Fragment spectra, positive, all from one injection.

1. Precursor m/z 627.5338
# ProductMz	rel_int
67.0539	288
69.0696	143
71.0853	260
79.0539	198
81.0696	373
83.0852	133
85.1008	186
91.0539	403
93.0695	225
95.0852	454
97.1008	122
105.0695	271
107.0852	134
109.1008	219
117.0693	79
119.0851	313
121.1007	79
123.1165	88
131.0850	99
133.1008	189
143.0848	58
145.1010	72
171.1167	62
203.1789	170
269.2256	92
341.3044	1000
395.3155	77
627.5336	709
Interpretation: Likely formula C41H72O5 ([M+H-H2O]+, ion C41H71O4+). Likely class: Glycerolipids. RT 503 s. CE 35.
Peaks: 627.5336 = C41H71O4+ (precursor); 395.3155 = C24H43O4+; 341.3044 = C21H41O3+; 269.2256 = C20H29+; 203.1789 = C15H23+; 171.1167 = C13H15+; 145.1010 = C11H13+; 143.0848 = C11H11+; 133.1008 = C10H13+; 131.0850 = C10H11+; 123.1165 = C9H15+; 121.1007 = C9H13+; 119.0851 = C9H11+; 117.0693 = C9H9+; 109.1008 = C8H13+; 107.0852 = C8H11+; 105.0695 = C8H9+; 97.1008 = C7H13+; 95.0852 = C7H11+; 93.0695 = C7H9+; 91.0539 = C7H7+; 85.1008 = C6H13+; 83.0852 = C6H11+; 81.0696 = C6H9+; 79.0539 = C6H7+; 71.0853 = C5H11+; 69.0696 = C5H9+; 67.0539 = C5H7+

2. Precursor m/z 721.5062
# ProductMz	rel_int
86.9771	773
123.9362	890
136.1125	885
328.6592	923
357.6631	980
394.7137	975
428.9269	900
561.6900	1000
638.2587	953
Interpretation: No confident match or formula. RT 502 s. CE 35.

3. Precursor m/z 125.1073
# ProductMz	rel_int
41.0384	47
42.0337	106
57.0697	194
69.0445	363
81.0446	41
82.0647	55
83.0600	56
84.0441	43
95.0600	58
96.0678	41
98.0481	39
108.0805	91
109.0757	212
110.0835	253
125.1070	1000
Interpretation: Ion formula C7H13N2+; adduct and structure open. Likely class: Azoles. RT 504 s. CE 35.
Peaks: 125.1070 = C7H13N2+ (precursor); 109.0757 = C6H9N2+ loss of CH4; 108.0805 = C7H10N+ loss of NH3; 95.0600 = C5H7N2+ loss of C2H6; 83.0600 = C4H7N2+ loss of C3H6; 82.0647 = C5H8N+ loss of C2H5N; 81.0446 = C4H5N2+ loss of C3H8; 69.0445 = C3H5N2+ loss of C4H8; 57.0697 = C4H9+ loss of C3H4N2; 42.0337 = C2H4N+ loss of C5H9N; 41.0384 = C3H5+ loss of C4H8N2

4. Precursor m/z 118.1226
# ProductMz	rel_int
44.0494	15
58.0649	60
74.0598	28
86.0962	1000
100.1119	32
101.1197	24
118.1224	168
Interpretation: Ion formula C6H16NO+; adduct and structure open. RT 502 s. CE 35.
Peaks: 118.1224 = C6H16NO+ (precursor); 86.0962 = C5H12N+ loss of CH4O; 58.0649 = C3H8N+ loss of C3H8O

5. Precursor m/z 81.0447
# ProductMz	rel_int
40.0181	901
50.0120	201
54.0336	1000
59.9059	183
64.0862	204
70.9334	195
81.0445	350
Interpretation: Ion formula C4H5N2+; adduct and structure open. RT 504 s. CE 35.
Peaks: 81.0445 = C4H5N2+ (precursor); 54.0336 = C3H4N+ loss of HCN; 40.0181 = C2H2N+ loss of C2H3N

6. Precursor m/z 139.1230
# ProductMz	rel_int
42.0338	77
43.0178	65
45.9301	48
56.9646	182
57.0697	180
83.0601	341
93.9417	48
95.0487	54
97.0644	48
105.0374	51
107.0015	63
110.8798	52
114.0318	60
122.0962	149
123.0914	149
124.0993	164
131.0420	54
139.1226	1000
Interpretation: Ion formula C8H15N2+; adduct and structure open. Another ion of the same compound would help confirm this. RT 505 s. CE 35.
Peaks: 139.1226 = C8H15N2+ (precursor); 123.0914 = C7H11N2+ loss of CH4; 122.0962 = C8H12N+ loss of NH3; 83.0601 = C4H7N2+ loss of C4H8; 57.0697 = C4H9+ loss of C4H6N2; 42.0338 = C2H4N+ loss of C6H11N

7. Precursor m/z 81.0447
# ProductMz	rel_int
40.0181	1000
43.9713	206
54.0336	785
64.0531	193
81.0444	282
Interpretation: Ion formula C4H5N2+; adduct and structure open. RT 509 s. CE 35.
Peaks: 81.0444 = C4H5N2+ (precursor); 54.0336 = C3H4N+ loss of HCN; 40.0181 = C2H2N+ loss of C2H3N

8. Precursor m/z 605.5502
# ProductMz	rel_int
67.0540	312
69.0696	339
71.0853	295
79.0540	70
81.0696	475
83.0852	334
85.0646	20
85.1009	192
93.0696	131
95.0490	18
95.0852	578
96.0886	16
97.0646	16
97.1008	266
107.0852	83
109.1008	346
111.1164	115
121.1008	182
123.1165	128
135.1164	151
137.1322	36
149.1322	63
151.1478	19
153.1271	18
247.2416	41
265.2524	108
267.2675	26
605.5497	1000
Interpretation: Ion formula C39H73O4+; adduct and structure open. Likely class: Glycerolipids. RT 510 s. CE 35.
Peaks: 605.5497 = C39H73O4+ (precursor); 267.2675 = C18H35O+; 265.2524 = C18H33O+; 247.2416 = C18H31+; 149.1322 = C11H17+; 137.1322 = C10H17+; 135.1164 = C10H15+; 123.1165 = C9H15+; 121.1008 = C9H13+; 111.1164 = C8H15+; 109.1008 = C8H13+; 107.0852 = C8H11+; 97.1008 = C7H13+; 95.0852 = C7H11+; 93.0696 = C7H9+; 85.1009 = C6H13+; 83.0852 = C6H11+; 81.0696 = C6H9+; 79.0540 = C6H7+; 71.0853 = C5H11+; 69.0696 = C5H9+; 67.0540 = C5H7+

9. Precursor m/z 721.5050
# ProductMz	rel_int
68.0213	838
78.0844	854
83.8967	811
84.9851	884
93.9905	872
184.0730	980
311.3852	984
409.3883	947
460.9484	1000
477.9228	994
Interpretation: Unknown. RT 507 s. CE 35.

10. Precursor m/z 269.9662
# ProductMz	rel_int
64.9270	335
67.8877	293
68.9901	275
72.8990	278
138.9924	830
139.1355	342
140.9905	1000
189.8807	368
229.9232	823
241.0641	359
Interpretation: Unknown. RT 507 s. CE 35.

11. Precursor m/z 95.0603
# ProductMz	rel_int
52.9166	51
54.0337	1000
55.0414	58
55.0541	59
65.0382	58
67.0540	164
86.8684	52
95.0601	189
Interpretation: Ion formula C5H7N2+; adduct and structure open. Possibly formed in the source. RT 506 s. CE 35.
Peaks: 95.0601 = C5H7N2+ (precursor); 55.0541 = C4H7+ loss of CN2; 54.0337 = C3H4N+ loss of C2H3N

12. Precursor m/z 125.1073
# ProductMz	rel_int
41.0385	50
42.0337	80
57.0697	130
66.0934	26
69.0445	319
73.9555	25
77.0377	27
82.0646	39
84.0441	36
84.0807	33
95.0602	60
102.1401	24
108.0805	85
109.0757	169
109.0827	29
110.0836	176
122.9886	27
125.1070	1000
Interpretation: Ion formula C7H13N2+; adduct and structure open. Likely class: Azoles. RT 509 s. CE 35.
Peaks: 125.1070 = C7H13N2+ (precursor); 109.0757 = C6H9N2+ loss of CH4; 108.0805 = C7H10N+ loss of NH3; 95.0602 = C5H7N2+ loss of C2H6; 84.0807 = C5H10N+ loss of C2H3N; 82.0646 = C5H8N+ loss of C2H5N; 69.0445 = C3H5N2+ loss of C4H8; 57.0697 = C4H9+ loss of C3H4N2; 42.0337 = C2H4N+ loss of C5H9N; 41.0385 = C3H5+ loss of C4H8N2

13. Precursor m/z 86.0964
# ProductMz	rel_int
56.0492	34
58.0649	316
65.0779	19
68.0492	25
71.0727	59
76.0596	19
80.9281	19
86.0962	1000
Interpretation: Ion formula C5H12N+; adduct and structure open. RT 503 s. CE 35.
Peaks: 86.0962 = C5H12N+ (precursor); 58.0649 = C3H8N+ loss of C2H4; 56.0492 = C3H6N+ loss of C2H6

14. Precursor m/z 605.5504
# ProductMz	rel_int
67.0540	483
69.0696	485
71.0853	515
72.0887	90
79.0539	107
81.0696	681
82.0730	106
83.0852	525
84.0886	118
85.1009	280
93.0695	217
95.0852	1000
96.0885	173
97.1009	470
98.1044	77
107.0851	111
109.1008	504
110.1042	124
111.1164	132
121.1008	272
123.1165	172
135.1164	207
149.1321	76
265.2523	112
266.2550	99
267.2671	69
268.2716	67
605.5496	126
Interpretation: Ion formula C39H73O4+; adduct and structure open. Likely class: Glycerolipids. RT 512 s. CE 35.
Peaks: 605.5496 = C39H73O4+ (precursor); 267.2671 = C18H35O+; 265.2523 = C18H33O+; 149.1321 = C11H17+; 135.1164 = C10H15+; 123.1165 = C9H15+; 121.1008 = C9H13+; 111.1164 = C8H15+; 109.1008 = C8H13+; 107.0851 = C8H11+; 97.1009 = C7H13+; 95.0852 = C7H11+; 93.0695 = C7H9+; 85.1009 = C6H13+; 83.0852 = C6H11+; 81.0696 = C6H9+; 79.0539 = C6H7+; 71.0853 = C5H11+; 69.0696 = C5H9+; 67.0540 = C5H7+

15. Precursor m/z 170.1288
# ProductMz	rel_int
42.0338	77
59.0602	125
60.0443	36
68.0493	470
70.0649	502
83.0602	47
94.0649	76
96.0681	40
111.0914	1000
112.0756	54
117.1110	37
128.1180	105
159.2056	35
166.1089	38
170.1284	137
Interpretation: Likely formula C8H15N3O ([M+H]+, ion C8H16N3O+). RT 511 s. CE 35.
Peaks: 170.1284 = C8H16N3O+ (precursor); 128.1180 = C6H14N3+ loss of C2H2O; 112.0756 = C6H10NO+ loss of C2H6N2; 111.0914 = C6H11N2+ loss of C2H5NO; 94.0649 = C6H8N+ loss of C2H8N2O; 83.0602 = C4H7N2+ loss of C4H9NO; 70.0649 = C4H8N+ loss of C4H8N2O; 68.0493 = C4H6N+ loss of C4H10N2O; 59.0602 = C2H7N2+ loss of C6H9NO; 42.0338 = C2H4N+ loss of C6H12N2O

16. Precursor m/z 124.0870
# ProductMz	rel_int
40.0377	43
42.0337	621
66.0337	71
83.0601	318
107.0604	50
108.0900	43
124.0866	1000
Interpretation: Ion formula C6H10N3+; adduct and structure open. RT 505 s. CE 35.
Peaks: 124.0866 = C6H10N3+ (precursor); 107.0604 = C6H7N2+ loss of NH3; 83.0601 = C4H7N2+ loss of C2H3N; 66.0337 = C4H4N+ loss of C2H6N2; 42.0337 = C2H4N+ loss of C4H6N2

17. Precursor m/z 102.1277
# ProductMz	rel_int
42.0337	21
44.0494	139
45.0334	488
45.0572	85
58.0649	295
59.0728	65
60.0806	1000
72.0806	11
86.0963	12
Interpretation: Ion formula C6H16N+; adduct and structure open. Likely class: Organonitrogen compounds. RT 508 s. CE 35.
Peaks: 60.0806 = C3H10N+ loss of C3H6; 58.0649 = C3H8N+ loss of C3H8; 44.0494 = C2H6N+ loss of C4H10

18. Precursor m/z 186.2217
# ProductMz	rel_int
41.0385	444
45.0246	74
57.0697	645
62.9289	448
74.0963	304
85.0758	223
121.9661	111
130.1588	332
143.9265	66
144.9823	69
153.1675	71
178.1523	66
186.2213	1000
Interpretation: Ion formula C12H28N+; adduct and structure open. RT 505 s. CE 35.
Peaks: 186.2213 = C12H28N+ (precursor); 130.1588 = C8H20N+ loss of C4H8; 74.0963 = C4H12N+ loss of C8H16; 57.0697 = C4H9+ loss of C8H19N; 41.0385 = C3H5+ loss of C9H23N

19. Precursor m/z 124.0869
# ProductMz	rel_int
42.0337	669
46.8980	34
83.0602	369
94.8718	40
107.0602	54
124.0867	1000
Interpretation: Ion formula C6H10N3+; adduct and structure open. RT 510 s. CE 35.
Peaks: 124.0867 = C6H10N3+ (precursor); 107.0602 = C6H7N2+ loss of NH3; 83.0602 = C4H7N2+ loss of C2H3N; 42.0337 = C2H4N+ loss of C4H6N2

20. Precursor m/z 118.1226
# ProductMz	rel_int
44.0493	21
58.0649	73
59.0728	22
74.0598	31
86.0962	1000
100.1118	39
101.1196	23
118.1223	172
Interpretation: Ion formula C6H16NO+; adduct and structure open. RT 509 s. CE 35.
Peaks: 118.1223 = C6H16NO+ (precursor); 86.0962 = C5H12N+ loss of CH4O; 58.0649 = C3H8N+ loss of C3H8O

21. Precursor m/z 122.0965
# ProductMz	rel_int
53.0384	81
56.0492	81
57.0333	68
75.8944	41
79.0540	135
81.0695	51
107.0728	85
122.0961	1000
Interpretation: Ion formula C8H12N+; adduct and structure open. RT 505 s. CE 35.
Peaks: 122.0961 = C8H12N+ (precursor); 107.0728 = C7H9N+•; 81.0695 = C6H9+ loss of C2H3N; 79.0540 = C6H7+ loss of C2H5N; 56.0492 = C3H6N+ loss of C5H6; 53.0384 = C4H5+ loss of C4H7N

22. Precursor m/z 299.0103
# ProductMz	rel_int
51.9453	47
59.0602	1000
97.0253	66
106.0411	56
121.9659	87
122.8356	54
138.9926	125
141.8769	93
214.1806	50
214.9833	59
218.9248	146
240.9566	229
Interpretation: No annotation. RT 504 s. CE 35.

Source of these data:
Organism or sample type: Homo sapiens
Acquired on: Thermo Orbitrap Fusion Lumos Tribrid
Study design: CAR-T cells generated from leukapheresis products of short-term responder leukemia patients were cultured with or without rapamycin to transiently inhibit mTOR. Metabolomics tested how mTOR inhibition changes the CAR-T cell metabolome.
Treatment: rapamycin (mTOR inhibitor)
Method: HILIC positive mode
Health: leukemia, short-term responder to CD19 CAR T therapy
Material: CAR-T cells
Project: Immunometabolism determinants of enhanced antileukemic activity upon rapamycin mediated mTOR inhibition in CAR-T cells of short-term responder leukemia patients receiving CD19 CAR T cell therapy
